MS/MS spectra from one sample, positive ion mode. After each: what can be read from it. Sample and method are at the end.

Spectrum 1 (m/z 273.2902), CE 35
57.071 22
62.061 6 C2H8NO+
70.066 27 C4H8N+
71.086 17 C5H11+
85.101 6 C6H13+
88.076 83 C4H10NO+
102.092 31 C5H12NO+
106.087 82
212.237 10 C14H30N+
230.248 14 C14H32NO+
231.253 6
254.248 15
255.251 12
256.264 100 C16H34NO+
The ion is C16H37N2O+. (p = 1.00). Observed at 0.9 min.
Structure candidates for C16H36N2O [M+H]+, most likely first: 2-[2-aminoethyl(dodecyl)amino]ethanol, CCCCCCCCCCCCN(CCN)CCO 10%; not listed 90%

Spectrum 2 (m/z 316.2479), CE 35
60.082 9
85.029 100 C4H5O2+
112.896 7
135.003 5
155.143 4
169.986 14
181.009 8
191.040 6
191.077 14
196.170 5 C12H22NO+
199.991 6
254.157 4
298.144 8
316.250 5 C17H34NO4+ precursor
CAR 10:0, C17H33NO4, [M+H]+; acylcarnitine by its class-specific fragments. Branching and the place of the chain on the backbone are not determined. Observed at 0.6 min.

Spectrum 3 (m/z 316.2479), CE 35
57.071 14 C4H9+
67.055 10 C5H7+
69.071 10 C5H9+
71.086 14 C5H11+
81.070 17 C6H9+
83.086 11 C6H11+
88.076 14
95.086 15 C7H11+
97.102 10 C7H13+
102.092 11
109.101 10 C8H13+
127.076 12 C7H11O2+
155.070 66 C8H11O3+
256.263 100
The ion is C17H34NO4+. (p = 0.98). Observed at 0.0 min.

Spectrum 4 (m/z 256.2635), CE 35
57.071 8
67.055 9 C5H7+
69.071 11 C5H9+
70.066 7 C4H8N+
81.071 17 C6H9+
83.086 10 C6H11+
88.076 14 C4H10NO+
95.086 24 C7H11+
97.102 8 C7H13+
102.092 13 C5H12NO+
109.102 11 C8H13+
212.237 9 C14H30N+
240.196 6
256.263 100 C16H34NO+ precursor
The ion is C16H34NO+. (p = 0.99). Observed at 0.9 min.

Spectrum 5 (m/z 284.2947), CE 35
55.055 38 C4H7+
57.071 67 C4H9+
69.071 100 C5H9+
70.074 43
71.086 47 C5H11+
81.071 49 C6H9+
83.086 98 C6H11+
84.089 54
95.086 49 C7H11+
97.102 84 C7H13+
98.105 57
100.076 32
111.117 35 C8H15+
136.120 36
The ion is C18H38NO+. (p = 0.99). Observed at 1.5 min.

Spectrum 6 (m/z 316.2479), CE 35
57.071 15
69.071 13
71.086 12 C5H11+
72.081 10
81.071 13 C6H9+
83.086 11 C6H11+
87.045 10 C4H7O2+
88.076 9
95.086 15 C7H11+
109.102 8 C8H13+
111.044 9 C6H7O2+
155.070 65 C8H11O3+
254.248 8 C16H32NO+
256.263 100
The ion is C17H34NO4+. (p = 0.98). Observed at 0.3 min.

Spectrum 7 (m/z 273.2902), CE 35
57.071 22
70.066 32 C4H8N+
71.086 15 C5H11+
72.082 14 C4H10N+
88.076 83 C4H10NO+
95.086 14 C7H11+
100.076 11 C5H10NO+
102.092 25 C5H12NO+
106.087 78
188.997 19
212.237 39 C14H30N+
230.248 11 C14H32NO+
254.247 13
256.263 100 C16H34NO+
The ion is C16H37N2O+. (p = 1.00). Observed at 0.4 min.
Structure candidates for C16H36N2O [M+H]+, most likely first: 2-[2-aminoethyl(dodecyl)amino]ethanol, CCCCCCCCCCCCN(CCN)CCO 10%; not listed 90%

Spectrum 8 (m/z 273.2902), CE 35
57.071 28
70.066 29 C4H8N+
71.086 13 C5H11+
88.076 90 C4H10NO+
93.089 5
102.092 28 C5H12NO+
106.087 78
165.052 5
212.237 9 C14H30N+
230.248 11 C14H32NO+
254.249 11
255.251 8
256.264 100 C16H34NO+
262.240 5
The ion is C16H37N2O+. (p = 1.00). Observed at 1.3 min.
Structure candidates for C16H36N2O [M+H]+, most likely first: 2-[2-aminoethyl(dodecyl)amino]ethanol, CCCCCCCCCCCCN(CCN)CCO 10%; not listed 90%

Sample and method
Species: Homo sapiens
Instrument: Thermo LTQ XL
Preparation in this study: Tissue homogenized in 80% methanol, then dichloromethane/methanol (3:1) for lipids; dried extract. UPLC on C18 (50 x 2.1 mm, 1.7 um) with HRMS on Thermo LTQ XL, positive and negative modes.
Material: lung tissue
Sample metadata: chromatography: Reversed phase; ACQUITY UPLC BEH C18 (50 x 2.1mm,1.7um)
Dataset: Tissue Lipidomic Profiling for Detection of Non-Small Cell Lung Cancer
Repository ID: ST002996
